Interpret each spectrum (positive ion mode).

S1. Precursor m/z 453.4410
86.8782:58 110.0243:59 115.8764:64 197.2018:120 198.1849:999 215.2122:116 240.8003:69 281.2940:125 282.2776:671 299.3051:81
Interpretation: C28H57N2O2+; most likely C28H56N2O2 as [M+H]+. No structure assigned. It comes off at 551 s.
Candidates for C28H56N2O2 [M+H]+, with the chance of each: 21% CCCCCCCCCCCCCCCC(=O)NCCNC(=O)CCCCCCCCC (in silico); 79% other
Annotated peaks: 197.2018 = C12H25N2+; 198.1849 = C12H24NO+; 215.2122 = C12H27N2O+; 281.2940 = C18H37N2+; 282.2776 = C18H36NO+; 299.3051 = C18H39N2O+

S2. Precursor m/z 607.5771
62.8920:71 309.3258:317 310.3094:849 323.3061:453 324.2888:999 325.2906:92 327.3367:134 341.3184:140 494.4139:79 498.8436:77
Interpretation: C38H75N2O3+; most likely C38H74N2O3 as [M+H]+. No structure assigned. Likely class: Fatty Acyls. It comes off at 610 s.
Annotated peaks: 309.3258 = C20H41N2+; 310.3094 = C20H40NO+; 323.3061 = C20H39N2O+; 324.2888 = C20H38NO2+; 327.3367 = C20H43N2O+

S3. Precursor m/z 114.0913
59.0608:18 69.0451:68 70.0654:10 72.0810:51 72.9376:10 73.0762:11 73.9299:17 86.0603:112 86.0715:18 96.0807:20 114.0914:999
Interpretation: Ion formula C6H12NO+; adduct and structure open. It comes off at 702 s.
Annotated peaks: 70.0654 = C4H8N+ (C2H4O lost); 72.0810 = C4H10N+ (C2H2O lost); 86.0603 = C4H8NO+ (C2H4 lost); 96.0807 = C6H10N+ (H2O lost); 114.0914 = C6H12NO+ precursor

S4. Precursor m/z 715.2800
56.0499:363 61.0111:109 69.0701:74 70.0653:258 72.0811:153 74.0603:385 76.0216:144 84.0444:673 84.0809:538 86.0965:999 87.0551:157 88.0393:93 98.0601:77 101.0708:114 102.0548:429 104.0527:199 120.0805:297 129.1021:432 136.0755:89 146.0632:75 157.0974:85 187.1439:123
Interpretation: Formula only (level 4): ion C25H51N2O19S+; adduct uncertain. It comes off at 246 s.
Annotated peaks: 56.0499 = C3H6N+; 61.0111 = C2H5S+; 69.0701 = C5H9+; 70.0653 = C4H8N+; 72.0811 = C4H10N+; 74.0603 = C3H8NO+; 76.0216 = C2H6NS+; 84.0444 = C4H6NO+; 84.0809 = C5H10N+; 86.0965 = C5H12N+; 87.0551 = C3H7N2O+; 88.0393 = C3H6NO2+; 98.0601 = C5H8NO+; 101.0708 = C4H9N2O+; 102.0548 = C4H8NO2+; 104.0527 = C4H10NS+; 120.0805 = C8H10N+; 129.1021 = C6H13N2O+; 136.0755 = C8H10NO+; 146.0632 = C6H12NOS+; 157.0974 = C7H13N2O2+; 187.1439 = C9H19N2O2+

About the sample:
Instrument: Q Exactive
Study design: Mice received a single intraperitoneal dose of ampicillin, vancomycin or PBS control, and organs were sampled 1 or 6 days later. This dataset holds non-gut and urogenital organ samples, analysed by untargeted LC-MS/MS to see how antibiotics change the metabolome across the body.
This injection: run type: blank
Dataset: ABX 3D Mouse Plates 22-28
Accession: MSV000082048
